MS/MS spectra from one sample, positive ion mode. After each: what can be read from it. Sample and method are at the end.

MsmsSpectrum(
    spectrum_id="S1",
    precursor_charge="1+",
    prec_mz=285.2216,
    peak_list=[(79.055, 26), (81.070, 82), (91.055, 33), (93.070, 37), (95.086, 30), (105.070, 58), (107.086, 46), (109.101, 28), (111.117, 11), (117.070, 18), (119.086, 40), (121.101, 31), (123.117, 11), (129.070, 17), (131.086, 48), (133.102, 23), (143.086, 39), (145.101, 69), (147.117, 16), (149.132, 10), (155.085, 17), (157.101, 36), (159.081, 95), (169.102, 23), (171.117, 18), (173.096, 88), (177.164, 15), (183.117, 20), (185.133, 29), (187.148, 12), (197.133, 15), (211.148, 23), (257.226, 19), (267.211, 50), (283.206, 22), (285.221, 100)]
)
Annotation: The ion is C20H29O+. (p = 1.00). RT = 780 s.
Fragment ions: 79.055 C6H7+ | 81.070 C6H9+ | 91.055 C7H7+ | 93.070 C7H9+ | 95.086 C7H11+ | 105.070 C8H9+ | 107.086 C8H11+ | 109.101 C8H13+ | 111.117 C8H15+ | 117.070 C9H9+ | 119.086 C9H11+ | 123.117 C9H15+ | 129.070 C10H9+ | 149.132 C11H17+ | 159.081 C11H11O+ | 173.096 C12H13O+ | 177.164 C13H21+ | 257.226 C19H29+ (loss of CO) | 267.211 C20H27+ (loss of H2O) | 285.221 C20H29O+ (precursor)

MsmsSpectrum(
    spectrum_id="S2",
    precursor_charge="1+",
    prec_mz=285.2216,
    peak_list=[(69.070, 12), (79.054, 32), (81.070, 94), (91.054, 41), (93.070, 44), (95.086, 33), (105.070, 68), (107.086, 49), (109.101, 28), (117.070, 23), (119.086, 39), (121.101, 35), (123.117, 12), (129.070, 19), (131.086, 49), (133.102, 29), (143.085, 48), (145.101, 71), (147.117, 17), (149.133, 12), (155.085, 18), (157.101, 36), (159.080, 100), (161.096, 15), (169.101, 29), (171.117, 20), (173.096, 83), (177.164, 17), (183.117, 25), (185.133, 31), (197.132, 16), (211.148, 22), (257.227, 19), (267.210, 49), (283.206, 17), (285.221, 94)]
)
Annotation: The ion is C20H29O+. (p = 1.00). RT = 781 s.
Fragment ions: 69.070 C5H9+ | 79.054 C6H7+ | 81.070 C6H9+ | 91.054 C7H7+ | 93.070 C7H9+ | 95.086 C7H11+ | 105.070 C8H9+ | 107.086 C8H11+ | 109.101 C8H13+ | 117.070 C9H9+ | 119.086 C9H11+ | 123.117 C9H15+ | 129.070 C10H9+ | 149.133 C11H17+ | 159.080 C11H11O+ | 161.096 C11H13O+ | 173.096 C12H13O+ | 177.164 C13H21+ | 257.227 C19H29+ (loss of CO) | 267.210 C20H27+ (loss of H2O) | 285.221 C20H29O+ (precursor)

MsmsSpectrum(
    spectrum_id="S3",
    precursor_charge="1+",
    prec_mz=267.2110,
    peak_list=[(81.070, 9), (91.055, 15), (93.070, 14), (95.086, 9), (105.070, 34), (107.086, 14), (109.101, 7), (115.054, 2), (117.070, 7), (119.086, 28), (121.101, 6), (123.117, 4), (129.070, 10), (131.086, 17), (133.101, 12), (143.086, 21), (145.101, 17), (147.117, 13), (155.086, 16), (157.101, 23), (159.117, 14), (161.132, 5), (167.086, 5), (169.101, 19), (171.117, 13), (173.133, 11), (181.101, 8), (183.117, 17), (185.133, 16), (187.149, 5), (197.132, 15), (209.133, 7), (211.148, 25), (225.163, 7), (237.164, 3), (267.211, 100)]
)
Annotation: The ion is C20H27+. (p = 1.00). RT = 791 s.
Fragment ions: 81.070 C6H9+ | 91.055 C7H7+ | 93.070 C7H9+ | 95.086 C7H11+ | 105.070 C8H9+ | 107.086 C8H11+ | 109.101 C8H13+ | 115.054 C9H7+ | 117.070 C9H9+ | 119.086 C9H11+ | 123.117 C9H15+ | 129.070 C10H9+ | 161.132 C12H17+ | 167.086 C13H11+ | 181.101 C14H13+ (loss of C6H14) | 209.133 C16H17+ (loss of C4H10) | 225.163 C17H21+ (loss of C3H6) | 237.164 C18H21+ (loss of C2H6) | 267.211 C20H27+ (precursor)

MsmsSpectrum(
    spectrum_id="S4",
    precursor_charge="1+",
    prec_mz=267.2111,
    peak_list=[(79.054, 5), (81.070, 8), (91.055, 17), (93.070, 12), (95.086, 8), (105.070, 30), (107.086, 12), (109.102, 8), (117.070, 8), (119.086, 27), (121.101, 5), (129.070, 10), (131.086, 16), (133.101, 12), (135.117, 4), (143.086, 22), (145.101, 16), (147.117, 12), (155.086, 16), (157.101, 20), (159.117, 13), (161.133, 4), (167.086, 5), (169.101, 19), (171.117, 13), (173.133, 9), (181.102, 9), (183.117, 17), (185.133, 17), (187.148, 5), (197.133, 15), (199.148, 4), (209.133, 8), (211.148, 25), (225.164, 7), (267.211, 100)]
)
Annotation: The ion is C20H27+. (p = 1.00). RT = 793 s.
Fragment ions: 79.054 C6H7+ | 81.070 C6H9+ | 91.055 C7H7+ | 93.070 C7H9+ | 95.086 C7H11+ | 105.070 C8H9+ | 107.086 C8H11+ | 109.102 C8H13+ | 117.070 C9H9+ | 119.086 C9H11+ | 129.070 C10H9+ | 135.117 C10H15+ | 161.133 C12H17+ | 167.086 C13H11+ | 181.102 C14H13+ (loss of C6H14) | 209.133 C16H17+ (loss of C4H10) | 225.164 C17H21+ (loss of C3H6) | 267.211 C20H27+ (precursor)

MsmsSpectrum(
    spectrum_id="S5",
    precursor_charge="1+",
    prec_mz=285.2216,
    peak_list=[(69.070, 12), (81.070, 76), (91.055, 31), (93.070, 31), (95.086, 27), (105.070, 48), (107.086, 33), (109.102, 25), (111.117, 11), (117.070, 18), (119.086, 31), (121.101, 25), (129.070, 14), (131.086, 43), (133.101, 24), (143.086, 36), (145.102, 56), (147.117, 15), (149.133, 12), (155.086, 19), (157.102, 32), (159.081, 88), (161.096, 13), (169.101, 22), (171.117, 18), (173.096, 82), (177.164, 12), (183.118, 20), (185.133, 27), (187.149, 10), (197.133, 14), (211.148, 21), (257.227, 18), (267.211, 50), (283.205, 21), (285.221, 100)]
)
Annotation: The ion is C20H29O+. (p = 1.00). RT = 793 s.
Fragment ions: 69.070 C5H9+ | 81.070 C6H9+ | 91.055 C7H7+ | 93.070 C7H9+ | 95.086 C7H11+ | 105.070 C8H9+ | 107.086 C8H11+ | 109.102 C8H13+ | 111.117 C8H15+ | 117.070 C9H9+ | 119.086 C9H11+ | 129.070 C10H9+ | 149.133 C11H17+ | 159.081 C11H11O+ | 161.096 C11H13O+ | 173.096 C12H13O+ | 177.164 C13H21+ | 257.227 C19H29+ (loss of CO) | 267.211 C20H27+ (loss of H2O) | 285.221 C20H29O+ (precursor)

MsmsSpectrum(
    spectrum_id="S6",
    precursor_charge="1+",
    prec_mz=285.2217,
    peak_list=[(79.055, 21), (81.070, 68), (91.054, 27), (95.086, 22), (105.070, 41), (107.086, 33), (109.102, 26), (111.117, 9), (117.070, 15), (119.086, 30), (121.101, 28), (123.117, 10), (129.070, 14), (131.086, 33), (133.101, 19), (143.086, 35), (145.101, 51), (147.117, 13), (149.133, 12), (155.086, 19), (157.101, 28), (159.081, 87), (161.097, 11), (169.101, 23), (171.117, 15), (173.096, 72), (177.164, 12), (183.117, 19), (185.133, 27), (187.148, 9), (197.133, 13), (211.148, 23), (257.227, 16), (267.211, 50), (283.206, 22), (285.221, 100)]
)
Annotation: The ion is C20H29O+. (p = 1.00). RT = 794 s.
Fragment ions: 79.055 C6H7+ | 81.070 C6H9+ | 91.054 C7H7+ | 95.086 C7H11+ | 105.070 C8H9+ | 107.086 C8H11+ | 109.102 C8H13+ | 111.117 C8H15+ | 117.070 C9H9+ | 119.086 C9H11+ | 123.117 C9H15+ | 129.070 C10H9+ | 149.133 C11H17+ | 159.081 C11H11O+ | 161.097 C11H13O+ | 173.096 C12H13O+ | 177.164 C13H21+ | 257.227 C19H29+ (loss of CO) | 267.211 C20H27+ (loss of H2O) | 285.221 C20H29O+ (precursor)

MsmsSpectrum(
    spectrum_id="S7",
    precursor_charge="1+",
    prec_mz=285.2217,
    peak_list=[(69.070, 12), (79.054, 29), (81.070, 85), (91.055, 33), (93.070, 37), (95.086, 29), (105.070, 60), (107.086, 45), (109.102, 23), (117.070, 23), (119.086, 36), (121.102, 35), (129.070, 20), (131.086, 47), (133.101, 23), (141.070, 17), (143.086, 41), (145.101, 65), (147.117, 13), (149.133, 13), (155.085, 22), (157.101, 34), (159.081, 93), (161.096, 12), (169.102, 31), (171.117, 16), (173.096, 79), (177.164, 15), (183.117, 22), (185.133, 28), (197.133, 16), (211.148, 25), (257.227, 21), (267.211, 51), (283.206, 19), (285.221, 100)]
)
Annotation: The ion is C20H29O+. (p = 1.00). RT = 796 s.
Fragment ions: 69.070 C5H9+ | 79.054 C6H7+ | 81.070 C6H9+ | 91.055 C7H7+ | 93.070 C7H9+ | 95.086 C7H11+ | 105.070 C8H9+ | 107.086 C8H11+ | 109.102 C8H13+ | 117.070 C9H9+ | 119.086 C9H11+ | 129.070 C10H9+ | 141.070 C11H9+ | 149.133 C11H17+ | 159.081 C11H11O+ | 161.096 C11H13O+ | 173.096 C12H13O+ | 177.164 C13H21+ | 257.227 C19H29+ (loss of CO) | 267.211 C20H27+ (loss of H2O) | 285.221 C20H29O+ (precursor)

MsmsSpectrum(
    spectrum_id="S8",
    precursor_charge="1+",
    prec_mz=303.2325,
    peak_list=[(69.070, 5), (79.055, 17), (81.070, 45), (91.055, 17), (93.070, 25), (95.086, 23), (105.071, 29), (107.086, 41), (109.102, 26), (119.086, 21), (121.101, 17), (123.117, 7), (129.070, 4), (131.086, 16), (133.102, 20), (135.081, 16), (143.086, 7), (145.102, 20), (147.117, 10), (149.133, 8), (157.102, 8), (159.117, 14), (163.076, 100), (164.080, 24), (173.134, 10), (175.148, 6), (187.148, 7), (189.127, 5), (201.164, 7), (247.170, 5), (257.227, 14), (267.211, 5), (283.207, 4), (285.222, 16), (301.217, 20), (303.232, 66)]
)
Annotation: The ion is C20H31O2+. (p = 1.00). RT = 817 s.
Fragment ions: 69.070 C5H9+ | 79.055 C6H7+ | 81.070 C6H9+ | 91.055 C7H7+ | 93.070 C7H9+ | 95.086 C7H11+ | 105.071 C8H9+ | 107.086 C8H11+ | 109.102 C8H13+ | 119.086 C9H11+ | 123.117 C9H15+ | 129.070 C10H9+ | 135.081 C9H11O+ | 149.133 C11H17+ | 163.076 C10H11O2+ | 175.148 C13H19+ | 189.127 C13H17O+ | 201.164 C15H21+ | 247.170 C16H23O2+ (loss of C4H8) | 257.227 C19H29+ (loss of CH2O2) | 267.211 C20H27+ (loss of 2 H2O) | 285.222 C20H29O+ (loss of H2O) | 303.232 C20H31O2+ (precursor)

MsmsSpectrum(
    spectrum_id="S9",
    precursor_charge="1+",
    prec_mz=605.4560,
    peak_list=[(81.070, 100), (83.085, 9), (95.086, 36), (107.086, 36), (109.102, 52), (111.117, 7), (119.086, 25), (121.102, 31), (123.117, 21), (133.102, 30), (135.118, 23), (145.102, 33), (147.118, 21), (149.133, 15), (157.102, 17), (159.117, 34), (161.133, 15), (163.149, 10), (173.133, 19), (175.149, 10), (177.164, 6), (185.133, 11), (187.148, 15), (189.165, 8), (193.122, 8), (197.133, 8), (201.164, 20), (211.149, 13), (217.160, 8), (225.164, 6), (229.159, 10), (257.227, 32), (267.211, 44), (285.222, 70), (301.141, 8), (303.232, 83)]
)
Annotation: The ion is C40H61O4+. (p = 0.98). RT = 818 s.
Fragment ions: 81.070 C6H9+ | 83.085 C6H11+ | 95.086 C7H11+ | 107.086 C8H11+ | 109.102 C8H13+ | 111.117 C8H15+ | 119.086 C9H11+ | 123.117 C9H15+ | 135.118 C10H15+ | 149.133 C11H17+ | 161.133 C12H17+ | 163.149 C12H19+ | 177.164 C13H21+ | 189.165 C14H21+ | 193.122 C12H17O2+ | 201.164 C15H21+ | 217.160 C15H21O+ | 225.164 C17H21+ | 229.159 C16H21O+ | 257.227 C19H29+ | 267.211 C20H27+ | 285.222 C20H29O+ | 303.232 C20H31O2+

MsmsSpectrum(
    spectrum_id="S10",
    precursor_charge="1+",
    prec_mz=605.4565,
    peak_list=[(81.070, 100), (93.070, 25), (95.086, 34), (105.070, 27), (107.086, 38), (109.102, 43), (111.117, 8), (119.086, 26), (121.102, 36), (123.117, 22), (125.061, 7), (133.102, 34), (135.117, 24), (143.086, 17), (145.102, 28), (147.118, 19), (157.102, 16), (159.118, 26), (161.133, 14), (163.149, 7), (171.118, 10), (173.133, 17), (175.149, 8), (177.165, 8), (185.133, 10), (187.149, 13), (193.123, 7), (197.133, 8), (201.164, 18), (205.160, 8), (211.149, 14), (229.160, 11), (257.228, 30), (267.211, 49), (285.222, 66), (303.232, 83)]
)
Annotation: The ion is C40H61O4+. (p = 0.98). RT = 820 s.
Fragment ions: 81.070 C6H9+ | 93.070 C7H9+ | 95.086 C7H11+ | 105.070 C8H9+ | 107.086 C8H11+ | 109.102 C8H13+ | 111.117 C8H15+ | 119.086 C9H11+ | 123.117 C9H15+ | 125.061 C7H9O2+ | 135.117 C10H15+ | 161.133 C12H17+ | 163.149 C12H19+ | 175.149 C13H19+ | 177.165 C13H21+ | 193.123 C12H17O2+ | 201.164 C15H21+ | 205.160 C14H21O+ | 257.228 C19H29+ | 267.211 C20H27+ | 285.222 C20H29O+ | 303.232 C20H31O2+

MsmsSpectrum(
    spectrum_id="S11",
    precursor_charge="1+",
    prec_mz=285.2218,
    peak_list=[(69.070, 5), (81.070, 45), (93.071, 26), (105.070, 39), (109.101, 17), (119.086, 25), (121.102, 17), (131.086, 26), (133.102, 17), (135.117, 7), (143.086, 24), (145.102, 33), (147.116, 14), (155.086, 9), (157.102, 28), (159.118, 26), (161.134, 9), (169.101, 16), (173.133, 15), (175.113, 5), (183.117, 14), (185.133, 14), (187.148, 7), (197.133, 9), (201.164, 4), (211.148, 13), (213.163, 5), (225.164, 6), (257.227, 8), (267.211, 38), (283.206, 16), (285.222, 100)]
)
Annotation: The ion is C20H29O+. (p = 1.00) Co-elutes with S10, which gives this ion as a fragment: possibly formed in the source. RT = 823 s.
Fragment ions: 69.070 C5H9+ | 81.070 C6H9+ | 93.071 C7H9+ | 105.070 C8H9+ | 109.101 C8H13+ | 119.086 C9H11+ | 135.117 C10H15+ | 201.164 C15H21+ (loss of C5H8O) | 213.163 C16H21+ (loss of C4H8O) | 225.164 C17H21+ (loss of C3H8O) | 257.227 C19H29+ (loss of CO) | 267.211 C20H27+ (loss of H2O) | 285.222 C20H29O+ (precursor)

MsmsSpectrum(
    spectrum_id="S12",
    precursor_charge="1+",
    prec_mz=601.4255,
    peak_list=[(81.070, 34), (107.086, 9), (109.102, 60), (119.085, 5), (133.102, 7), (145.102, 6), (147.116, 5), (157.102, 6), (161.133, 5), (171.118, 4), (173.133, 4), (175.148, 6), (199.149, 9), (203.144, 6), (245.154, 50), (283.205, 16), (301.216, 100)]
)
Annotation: The ion is C40H57O4+. (p = 0.90). RT = 837 s.
Fragment ions: 81.070 C6H9+ | 107.086 C8H11+ | 109.102 C8H13+ | 119.085 C9H11+ | 161.133 C12H17+ | 175.148 C13H19+ | 245.154 C16H21O2+ | 283.205 C20H27O+ | 301.216 C20H29O2+

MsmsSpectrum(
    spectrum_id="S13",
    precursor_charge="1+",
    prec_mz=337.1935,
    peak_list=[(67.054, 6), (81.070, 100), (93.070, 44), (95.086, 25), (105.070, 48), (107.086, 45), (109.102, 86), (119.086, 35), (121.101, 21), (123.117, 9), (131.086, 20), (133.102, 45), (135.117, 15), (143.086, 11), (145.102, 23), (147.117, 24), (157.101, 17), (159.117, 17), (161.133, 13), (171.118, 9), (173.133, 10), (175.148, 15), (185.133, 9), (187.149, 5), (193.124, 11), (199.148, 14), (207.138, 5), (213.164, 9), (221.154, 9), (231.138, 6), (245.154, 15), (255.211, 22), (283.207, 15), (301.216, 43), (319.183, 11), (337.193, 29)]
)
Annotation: Best formula C20H29ClO2 as [M+H]+; not identified further. RT = 839 s.
Fragment ions: 67.054 C5H7+ | 81.070 C6H9+ | 93.070 C7H9+ | 95.086 C7H11+ | 105.070 C8H9+ | 107.086 C8H11+ | 109.102 C8H13+ | 119.086 C9H11+ | 123.117 C9H15+ | 135.117 C10H15+ | 161.133 C12H17+ | 175.148 C13H19+ | 207.138 C13H19O2+ | 213.164 C16H21+ | 221.154 C14H21O2+ | 231.138 C15H19O2+ | 245.154 C16H21O2+ (loss of C4H9Cl) | 255.211 C19H27+ (loss of CH3ClO2) | 283.207 C20H27O+ (loss of H3ClO) | 301.216 C20H29O2+ (loss of HCl) | 319.183 C20H28ClO+ (loss of H2O) | 337.193 C20H30ClO2+ (precursor)

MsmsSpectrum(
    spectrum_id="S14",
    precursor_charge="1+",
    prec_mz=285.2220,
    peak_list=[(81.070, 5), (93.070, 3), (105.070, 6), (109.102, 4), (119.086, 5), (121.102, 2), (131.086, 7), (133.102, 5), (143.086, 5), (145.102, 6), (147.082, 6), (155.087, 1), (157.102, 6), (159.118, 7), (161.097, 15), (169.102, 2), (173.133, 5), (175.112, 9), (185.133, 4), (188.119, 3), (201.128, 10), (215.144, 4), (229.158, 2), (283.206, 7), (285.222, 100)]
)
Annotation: The ion is C20H29O+. (p = 0.94). RT = 857 s.
Fragment ions: 81.070 C6H9+ | 93.070 C7H9+ | 105.070 C8H9+ | 109.102 C8H13+ | 119.086 C9H11+ | 161.097 C11H13O+ | 175.112 C12H15O+ | 188.119 C13H16O+• | 201.128 C14H17O+ (loss of C6H12) | 215.144 C15H19O+ (loss of C5H10) | 229.158 C16H21O+ (loss of C4H8) | 285.222 C20H29O+ (precursor)

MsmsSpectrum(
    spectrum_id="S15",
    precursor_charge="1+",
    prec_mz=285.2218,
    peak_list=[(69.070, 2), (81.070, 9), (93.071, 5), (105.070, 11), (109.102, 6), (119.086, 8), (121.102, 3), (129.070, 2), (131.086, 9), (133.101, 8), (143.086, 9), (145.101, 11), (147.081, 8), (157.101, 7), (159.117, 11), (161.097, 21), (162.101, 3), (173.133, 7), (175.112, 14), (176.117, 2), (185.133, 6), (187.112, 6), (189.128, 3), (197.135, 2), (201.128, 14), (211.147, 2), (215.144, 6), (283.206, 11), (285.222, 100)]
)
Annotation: The ion is C20H29O+. (p = 0.94). RT = 859 s.
Fragment ions: 69.070 C5H9+ | 81.070 C6H9+ | 93.071 C7H9+ | 105.070 C8H9+ | 109.102 C8H13+ | 119.086 C9H11+ | 129.070 C10H9+ | 147.081 C10H11O+ | 161.097 C11H13O+ | 175.112 C12H15O+ | 187.112 C13H15O+ (loss of C7H14) | 189.128 C13H17O+ (loss of C7H12) | 201.128 C14H17O+ (loss of C6H12) | 215.144 C15H19O+ (loss of C5H10) | 285.222 C20H29O+ (precursor)

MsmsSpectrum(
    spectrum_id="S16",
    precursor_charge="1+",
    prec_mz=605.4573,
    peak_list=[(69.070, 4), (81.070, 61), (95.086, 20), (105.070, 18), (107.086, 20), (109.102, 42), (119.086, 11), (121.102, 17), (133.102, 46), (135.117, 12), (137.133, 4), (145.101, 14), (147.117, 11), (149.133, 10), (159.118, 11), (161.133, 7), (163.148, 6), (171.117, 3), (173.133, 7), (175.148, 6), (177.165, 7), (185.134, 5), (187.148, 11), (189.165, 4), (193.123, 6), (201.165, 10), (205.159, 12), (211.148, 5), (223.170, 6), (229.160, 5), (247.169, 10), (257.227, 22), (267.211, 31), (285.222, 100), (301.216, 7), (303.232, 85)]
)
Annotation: The ion is C40H61O4+. (p = 0.98). RT = 868 s.
Fragment ions: 81.070 C6H9+ | 95.086 C7H11+ | 105.070 C8H9+ | 107.086 C8H11+ | 109.102 C8H13+ | 119.086 C9H11+ | 135.117 C10H15+ | 149.133 C11H17+ | 161.133 C12H17+ | 163.148 C12H19+ | 175.148 C13H19+ | 193.123 C12H17O2+ | 201.165 C15H21+ | 205.159 C14H21O+ | 223.170 C14H23O2+ | 229.160 C16H21O+ | 247.169 C16H23O2+ | 257.227 C19H29+ | 267.211 C20H27+ | 285.222 C20H29O+ | 301.216 C20H29O2+ | 303.232 C20H31O2+

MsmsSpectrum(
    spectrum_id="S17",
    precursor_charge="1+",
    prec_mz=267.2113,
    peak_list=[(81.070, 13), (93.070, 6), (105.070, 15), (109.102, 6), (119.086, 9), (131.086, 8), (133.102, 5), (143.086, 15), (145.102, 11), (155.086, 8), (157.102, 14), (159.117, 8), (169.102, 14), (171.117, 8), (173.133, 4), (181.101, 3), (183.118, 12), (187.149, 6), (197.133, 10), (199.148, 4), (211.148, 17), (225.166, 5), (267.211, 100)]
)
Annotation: The ion is C20H27+. (p = 1.00). RT = 869 s.
Fragment ions: 81.070 C6H9+ | 93.070 C7H9+ | 105.070 C8H9+ | 109.102 C8H13+ | 119.086 C9H11+ | 181.101 C14H13+ (loss of C6H14) | 267.211 C20H27+ (precursor)

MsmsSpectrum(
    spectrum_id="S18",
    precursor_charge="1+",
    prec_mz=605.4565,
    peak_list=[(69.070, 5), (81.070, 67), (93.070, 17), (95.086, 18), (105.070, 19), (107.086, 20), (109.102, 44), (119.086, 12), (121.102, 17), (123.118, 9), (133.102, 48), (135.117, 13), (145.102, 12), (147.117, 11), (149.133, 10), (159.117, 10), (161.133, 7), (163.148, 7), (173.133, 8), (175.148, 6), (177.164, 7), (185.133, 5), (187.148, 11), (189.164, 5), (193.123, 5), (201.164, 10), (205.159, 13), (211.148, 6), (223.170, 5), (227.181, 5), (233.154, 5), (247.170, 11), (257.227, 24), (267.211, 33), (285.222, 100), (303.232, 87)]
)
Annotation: The ion is C40H61O4+. (p = 0.98). RT = 869 s.
Fragment ions: 69.070 C5H9+ | 81.070 C6H9+ | 93.070 C7H9+ | 95.086 C7H11+ | 105.070 C8H9+ | 107.086 C8H11+ | 109.102 C8H13+ | 119.086 C9H11+ | 123.118 C9H15+ | 135.117 C10H15+ | 149.133 C11H17+ | 161.133 C12H17+ | 163.148 C12H19+ | 175.148 C13H19+ | 177.164 C13H21+ | 189.164 C14H21+ | 193.123 C12H17O2+ | 201.164 C15H21+ | 205.159 C14H21O+ | 223.170 C14H23O2+ | 233.154 C15H21O2+ | 247.170 C16H23O2+ | 257.227 C19H29+ | 267.211 C20H27+ | 285.222 C20H29O+ | 303.232 C20H31O2+

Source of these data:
Mass spectrometer: impact II
Preparation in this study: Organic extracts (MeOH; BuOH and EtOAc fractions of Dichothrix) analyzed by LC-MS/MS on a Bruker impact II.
Material: dictyol B
Run type: standard
Dataset: Sea Urchin Feeding studies
Keywords: cyanobacteria, algae, sea urchin, molassamide, dictyol B
MassIVE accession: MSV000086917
